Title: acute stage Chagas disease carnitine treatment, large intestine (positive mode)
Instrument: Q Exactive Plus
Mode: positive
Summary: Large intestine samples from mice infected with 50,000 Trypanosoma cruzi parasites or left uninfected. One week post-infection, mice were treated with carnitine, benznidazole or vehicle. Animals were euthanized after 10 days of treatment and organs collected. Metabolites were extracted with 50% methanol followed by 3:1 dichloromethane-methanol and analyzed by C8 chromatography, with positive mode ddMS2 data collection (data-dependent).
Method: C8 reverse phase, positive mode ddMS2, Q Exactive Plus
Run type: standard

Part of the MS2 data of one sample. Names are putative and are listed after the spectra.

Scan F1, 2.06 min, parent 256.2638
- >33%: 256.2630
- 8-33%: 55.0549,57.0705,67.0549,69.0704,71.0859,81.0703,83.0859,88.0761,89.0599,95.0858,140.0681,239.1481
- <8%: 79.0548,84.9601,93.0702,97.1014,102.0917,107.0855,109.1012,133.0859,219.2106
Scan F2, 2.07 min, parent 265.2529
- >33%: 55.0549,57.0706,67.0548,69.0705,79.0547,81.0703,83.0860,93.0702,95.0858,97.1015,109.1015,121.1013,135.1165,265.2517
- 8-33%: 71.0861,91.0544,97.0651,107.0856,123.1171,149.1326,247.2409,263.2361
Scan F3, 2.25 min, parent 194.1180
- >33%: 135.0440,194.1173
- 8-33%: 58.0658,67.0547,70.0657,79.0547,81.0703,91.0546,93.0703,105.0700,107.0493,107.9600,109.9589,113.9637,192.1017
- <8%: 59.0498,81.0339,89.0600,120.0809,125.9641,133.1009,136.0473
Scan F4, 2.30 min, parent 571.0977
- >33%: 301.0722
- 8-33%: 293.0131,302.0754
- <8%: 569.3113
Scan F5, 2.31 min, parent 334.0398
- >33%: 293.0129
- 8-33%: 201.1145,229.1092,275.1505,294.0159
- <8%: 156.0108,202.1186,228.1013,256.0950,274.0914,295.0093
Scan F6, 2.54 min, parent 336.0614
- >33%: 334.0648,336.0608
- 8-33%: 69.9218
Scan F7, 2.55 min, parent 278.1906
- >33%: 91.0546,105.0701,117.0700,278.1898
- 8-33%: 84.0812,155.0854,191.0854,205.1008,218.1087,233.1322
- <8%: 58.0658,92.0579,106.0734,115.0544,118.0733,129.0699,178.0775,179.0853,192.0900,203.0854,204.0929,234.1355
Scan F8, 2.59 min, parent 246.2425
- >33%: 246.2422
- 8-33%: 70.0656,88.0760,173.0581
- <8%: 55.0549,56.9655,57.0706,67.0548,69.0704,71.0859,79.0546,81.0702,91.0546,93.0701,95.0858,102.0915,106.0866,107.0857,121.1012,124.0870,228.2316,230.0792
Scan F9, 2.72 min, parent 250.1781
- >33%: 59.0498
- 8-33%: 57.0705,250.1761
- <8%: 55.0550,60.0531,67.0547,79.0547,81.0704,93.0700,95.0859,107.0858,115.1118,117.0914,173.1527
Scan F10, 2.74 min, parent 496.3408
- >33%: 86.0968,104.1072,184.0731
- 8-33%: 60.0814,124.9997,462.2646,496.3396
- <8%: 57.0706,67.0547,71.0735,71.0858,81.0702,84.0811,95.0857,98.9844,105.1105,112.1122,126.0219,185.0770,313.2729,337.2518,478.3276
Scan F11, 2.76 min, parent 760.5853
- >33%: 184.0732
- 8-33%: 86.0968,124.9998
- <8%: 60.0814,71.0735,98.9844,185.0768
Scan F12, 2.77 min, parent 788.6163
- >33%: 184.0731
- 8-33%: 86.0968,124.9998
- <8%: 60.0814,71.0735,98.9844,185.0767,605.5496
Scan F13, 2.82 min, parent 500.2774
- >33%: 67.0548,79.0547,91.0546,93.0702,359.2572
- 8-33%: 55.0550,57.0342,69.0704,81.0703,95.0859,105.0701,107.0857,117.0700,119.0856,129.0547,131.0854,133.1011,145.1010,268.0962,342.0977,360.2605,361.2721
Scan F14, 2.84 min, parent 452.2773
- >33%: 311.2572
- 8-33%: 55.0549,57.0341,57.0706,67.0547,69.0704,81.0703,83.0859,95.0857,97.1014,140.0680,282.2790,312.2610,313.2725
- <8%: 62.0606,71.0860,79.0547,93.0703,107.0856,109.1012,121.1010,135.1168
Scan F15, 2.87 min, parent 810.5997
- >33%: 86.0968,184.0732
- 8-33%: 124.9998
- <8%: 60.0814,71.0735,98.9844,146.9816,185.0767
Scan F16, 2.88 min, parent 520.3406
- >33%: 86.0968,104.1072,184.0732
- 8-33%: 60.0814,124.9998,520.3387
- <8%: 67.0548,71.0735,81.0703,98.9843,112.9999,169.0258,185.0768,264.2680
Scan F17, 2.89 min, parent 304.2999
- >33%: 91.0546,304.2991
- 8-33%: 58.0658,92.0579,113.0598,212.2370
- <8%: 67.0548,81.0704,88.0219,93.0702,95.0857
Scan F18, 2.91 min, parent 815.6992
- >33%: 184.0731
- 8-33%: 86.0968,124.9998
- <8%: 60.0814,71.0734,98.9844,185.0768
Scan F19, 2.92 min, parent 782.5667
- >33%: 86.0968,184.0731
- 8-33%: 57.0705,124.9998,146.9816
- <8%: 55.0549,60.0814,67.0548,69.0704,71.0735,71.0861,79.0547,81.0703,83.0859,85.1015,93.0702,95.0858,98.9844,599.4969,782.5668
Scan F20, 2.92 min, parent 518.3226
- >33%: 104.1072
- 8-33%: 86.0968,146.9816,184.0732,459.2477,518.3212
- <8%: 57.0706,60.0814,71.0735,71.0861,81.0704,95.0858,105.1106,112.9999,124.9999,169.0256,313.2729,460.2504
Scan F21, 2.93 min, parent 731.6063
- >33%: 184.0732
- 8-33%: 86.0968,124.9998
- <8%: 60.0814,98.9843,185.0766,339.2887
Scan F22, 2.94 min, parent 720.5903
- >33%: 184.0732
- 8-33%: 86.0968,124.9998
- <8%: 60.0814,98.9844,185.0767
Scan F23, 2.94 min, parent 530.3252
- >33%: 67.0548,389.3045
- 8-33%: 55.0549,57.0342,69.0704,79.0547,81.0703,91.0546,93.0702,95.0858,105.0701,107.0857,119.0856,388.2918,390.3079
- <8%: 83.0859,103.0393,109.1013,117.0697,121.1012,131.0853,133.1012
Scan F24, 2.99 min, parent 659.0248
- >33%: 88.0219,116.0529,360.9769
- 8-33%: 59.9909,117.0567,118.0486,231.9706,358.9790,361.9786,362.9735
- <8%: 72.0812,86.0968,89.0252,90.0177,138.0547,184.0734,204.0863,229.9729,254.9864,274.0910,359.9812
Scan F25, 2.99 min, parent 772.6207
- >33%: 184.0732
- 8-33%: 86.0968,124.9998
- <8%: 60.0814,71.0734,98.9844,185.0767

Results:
F1 (256.2638): Ion formula C16H34NO+; adduct and structure open. Estimated probability 0.98.
Peaks:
m/z 55.0549 C4H7+
m/z 57.0705 C4H9+
m/z 67.0549 C5H7+
m/z 69.0704 C5H9+
m/z 71.0859 C5H11+
m/z 79.0548 C6H7+
m/z 81.0703 C6H9+
m/z 83.0859 C6H11+
m/z 93.0702 C7H9+
m/z 95.0858 C7H11+
m/z 97.1014 C7H13+
m/z 107.0855 C8H11+
m/z 109.1012 C8H13+
m/z 256.2630 precursor
F2 (265.2529): Ion formula C18H33O+; adduct and structure open. Class: Fatty Acyls. Estimated probability 1.00.
Peaks:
m/z 55.0549 C4H7+
m/z 57.0706 C4H9+
m/z 67.0548 C5H7+
m/z 69.0705 C5H9+
m/z 71.0861 C5H11+
m/z 79.0547 C6H7+
m/z 81.0703 C6H9+
m/z 83.0860 C6H11+
m/z 91.0544 C7H7+
m/z 93.0702 C7H9+
m/z 95.0858 C7H11+
m/z 97.0651 C6H9O+
m/z 97.1015 C7H13+
m/z 107.0856 C8H11+
m/z 109.1015 C8H13+
m/z 121.1013 C9H13+
m/z 123.1171 C9H15+
m/z 135.1165 C10H15+
m/z 149.1326 C11H17+
m/z 265.2517 precursor
F3 (194.1180): Ion formula C11H16NO2+; adduct and structure open. Estimated probability 0.97.
Chance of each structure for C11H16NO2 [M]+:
(4-carboxyphenyl)methyl-trimethylazanium, C[N+](C)(C)Cc1ccc(C(=O)O)cc1 (30%)
something else (70%)
Peaks:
m/z 58.0658 C3H8N+
m/z 59.0498 C3H7O+
m/z 67.0547 C5H7+
m/z 70.0657 C4H8N+
m/z 79.0547 C6H7+
m/z 81.0339 C5H5O+
m/z 81.0703 C6H9+
m/z 91.0546 C7H7+
m/z 93.0703 C7H9+
m/z 105.0700 C8H9+ (loss of C3H7NO2)
m/z 107.0493 C7H7O+ (loss of C4H9NO)
m/z 120.0809 C8H10N+ (loss of C3H6O2)
m/z 133.1009 C10H13+ (loss of CH3NO2)
m/z 135.0440 C8H7O2+ (loss of C3H9N)
m/z 194.1173 precursor
F4 (571.0977): No annotation.
F5 (334.0398): Not annotated.
F6 (336.0614): Unassigned.
F7 (278.1906): Ion formula C20H24N+; adduct and structure open. Class: Dibenzocycloheptenes. Estimated probability 1.00.
Peaks:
m/z 58.0658 C3H8N+
m/z 84.0812 C5H10N+
m/z 91.0546 C7H7+
m/z 105.0701 C8H9+
m/z 115.0544 C9H7+
m/z 117.0700 C9H9+
m/z 129.0699 C10H9+
m/z 155.0854 C12H11+
m/z 178.0775 C14H10+•
m/z 179.0853 C14H11+ (loss of C6H13N)
m/z 191.0854 C15H11+ (loss of C5H13N)
m/z 205.1008 C16H13+ (loss of C4H11N)
m/z 218.1087 C17H14+•
m/z 233.1322 C18H17+ (loss of C2H7N)
m/z 278.1898 precursor
F8 (246.2425): Ion formula C14H32NO2+; adduct and structure open.
Peaks:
m/z 55.0549 C4H7+
m/z 57.0706 C4H9+
m/z 67.0548 C5H7+
m/z 69.0704 C5H9+
m/z 71.0859 C5H11+
m/z 79.0546 C6H7+
m/z 81.0702 C6H9+
m/z 93.0701 C7H9+
m/z 95.0858 C7H11+
m/z 107.0857 C8H11+
m/z 121.1012 C9H13+
m/z 246.2422 precursor
F9 (250.1781): Ion formula C13H25NNaO2+; adduct and structure open. This ion alone may not settle the call. Estimated probability 0.97.
Peaks:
m/z 57.0705 C4H9+
m/z 59.0498 C3H7O+
m/z 67.0547 C5H7+
m/z 79.0547 C6H7+
m/z 81.0704 C6H9+
m/z 95.0859 C7H11+
m/z 115.1118 C7H15O+
m/z 117.0914 C6H13O2+
m/z 250.1761 precursor
F10 (496.3408): Fragments are those of a lysophosphatidylcholine. Mass fits LPC 16:0, C24H50NO7P, as [M+H]+.
Peaks:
m/z 57.0706 C4H9+
m/z 60.0814 C3H10N+
m/z 84.0811 C5H10N+
m/z 86.0968 C5H12N+
m/z 95.0857 C7H11+
m/z 98.9844 H4O4P+
m/z 104.1072 C5H14NO+
m/z 124.9997 C2H6O4P+
m/z 184.0731 C5H15NO4P+
m/z 337.2518 C17H38O4P+
m/z 496.3396 precursor
F11 (760.5853): Lipid: PC 34:1 (C42H82NO8P, [M+H]+).
Peaks:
m/z 60.0814 C3H10N+
m/z 86.0968 C5H12N+
m/z 124.9998 C2H6O4P+
m/z 184.0732 C5H15NO4P+
F12 (788.6163): Level 3: PC 36:1 | C44H86NO8P | [M+H]+. Only the total of carbons and double bonds is known.
Peaks:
m/z 60.0814 C3H10N+
m/z 86.0968 C5H12N+
m/z 124.9998 C2H6O4P+
m/z 184.0731 C5H15NO4P+
F13 (500.2774): [M+H]+ of LPE 20:5, C25H42NO7P (rule-based lipid annotation).
Peaks:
m/z 55.0550 C4H7+
m/z 57.0342 C3H5O+
m/z 67.0548 C5H7+
m/z 69.0704 C5H9+
m/z 79.0547 C6H7+
m/z 81.0703 C6H9+
m/z 91.0546 C7H7+
m/z 93.0702 C7H9+
m/z 95.0859 C7H11+
m/z 105.0701 C8H9+
m/z 107.0857 C8H11+
m/z 117.0700 C9H9+
m/z 119.0856 C9H11+
m/z 129.0547 C6H9O3+
m/z 131.0854 C10H11+
m/z 133.1011 C10H13+
m/z 145.1010 C11H13+
F14 (452.2773): [M+H]+ of LPE 16:1, C21H42NO7P (rule-based lipid annotation).
Peaks:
m/z 55.0549 C4H7+
m/z 57.0341 C3H5O+
m/z 57.0706 C4H9+
m/z 62.0606 C2H8NO+
m/z 67.0547 C5H7+
m/z 69.0704 C5H9+
m/z 71.0860 C5H11+
m/z 79.0547 C6H7+
m/z 81.0703 C6H9+
m/z 83.0859 C6H11+
m/z 93.0703 C7H9+
m/z 95.0857 C7H11+
m/z 97.1014 C7H13+
m/z 107.0856 C8H11+
m/z 109.1012 C8H13+
m/z 121.1010 C9H13+
m/z 135.1168 C10H15+
m/z 282.2790 C18H36NO+
F15 (810.5997): C46H85NO8P+; most likely C46H84NO8P as [M+H]+. No structure assigned. Class: Glycerophospholipids. Estimated probability 0.94.
Peaks:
m/z 60.0814 C3H10N+
m/z 86.0968 C5H12N+
m/z 124.9998 C2H6O4P+
m/z 184.0732 C5H15NO4P+
F16 (520.3406): Fragments are those of a lysophosphatidylcholine. Mass fits LPC 18:2, C26H50NO7P, as [M+H]+.
Peaks:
m/z 60.0814 C3H10N+
m/z 86.0968 C5H12N+
m/z 104.1072 C5H14NO+
m/z 112.9999 CH6O4P+
m/z 124.9998 C2H6O4P+
m/z 184.0732 C5H15NO4P+
m/z 520.3387 precursor
F17 (304.2999): [M]+ of C21H38N: Benzododecinium, CCCCCCCCCCCC[N+](C)(C)Cc1ccccc1, or an isomer much like it. Class: Benzene and substituted derivatives. Estimated probability 0.92.
Chance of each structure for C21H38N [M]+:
Benzododecinium, CCCCCCCCCCCC[N+](C)(C)Cc1ccccc1 (46%)
something else (54%)
Peaks:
m/z 58.0658 C3H8N+
m/z 67.0548 C5H7+
m/z 81.0704 C6H9+
m/z 91.0546 C7H7+
m/z 93.0702 C7H9+
m/z 212.2370 C14H30N+ (loss of C7H8)
m/z 304.2991 precursor
F18 (815.6992): Level 3: SM 42:1;O2 | C47H95N2O6P | [M+H]+.
Peaks:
m/z 60.0814 C3H10N+
m/z 86.0968 C5H12N+
m/z 124.9998 C2H6O4P+
m/z 184.0731 C5H15NO4P+
F19 (782.5667): Ion formula C42H82NNaO8P+; adduct and structure open. Class: Glycerophospholipids.
Peaks:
m/z 57.0705 C4H9+
m/z 60.0814 C3H10N+
m/z 67.0548 C5H7+
m/z 69.0704 C5H9+
m/z 71.0861 C5H11+
m/z 81.0703 C6H9+
m/z 86.0968 C5H12N+
m/z 95.0858 C7H11+
m/z 146.9816 C2H5NaO4P+
m/z 782.5668 precursor
F20 (518.3226): C24H50NO7P, seen as [M+Na]+: LPC 16:0. Class: lysophosphatidylcholine.
Peaks:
m/z 57.0706 C4H9+
m/z 60.0814 C3H10N+
m/z 71.0861 C5H11+
m/z 81.0704 C6H9+
m/z 86.0968 C5H12N+
m/z 95.0858 C7H11+
m/z 104.1072 C5H14NO+
m/z 146.9816 C2H5NaO4P+
m/z 459.2477 C21H41NaO7P+ (loss of C3H9N)
m/z 518.3212 precursor
F21 (731.6063): Lipid: SM 36:1;O2 (C41H83N2O6P, [M+H]+).
Peaks:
m/z 60.0814 C3H10N+
m/z 86.0968 C5H12N+
m/z 124.9998 C2H6O4P+
m/z 184.0732 C5H15NO4P+
F22 (720.5903): Lipid: PC O-32:0 (C40H82NO7P, [M+H]+).
Peaks:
m/z 60.0814 C3H10N+
m/z 86.0968 C5H12N+
m/z 124.9998 C2H6O4P+
m/z 184.0732 C5H15NO4P+
F23 (530.3252): Fragments are those of a lysophosphatidylethanolamine. Mass fits LPE 22:4, C27H48NO7P, as [M+H]+.
Peaks:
m/z 55.0549 C4H7+
m/z 57.0342 C3H5O+
m/z 67.0548 C5H7+
m/z 69.0704 C5H9+
m/z 79.0547 C6H7+
m/z 81.0703 C6H9+
m/z 83.0859 C6H11+
m/z 91.0546 C7H7+
m/z 93.0702 C7H9+
m/z 95.0858 C7H11+
m/z 105.0701 C8H9+
m/z 107.0857 C8H11+
m/z 109.1013 C8H13+
m/z 119.0856 C9H11+
m/z 121.1012 C9H13+
m/z 131.0853 C10H11+
m/z 133.1012 C10H13+
F24 (659.0248): Unassigned.
F25 (772.6207): Lipid: PC O-36:2 (C44H86NO7P, [M+H]+).
Peaks:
m/z 60.0814 C3H10N+
m/z 86.0968 C5H12N+
m/z 124.9998 C2H6O4P+
m/z 184.0732 C5H15NO4P+
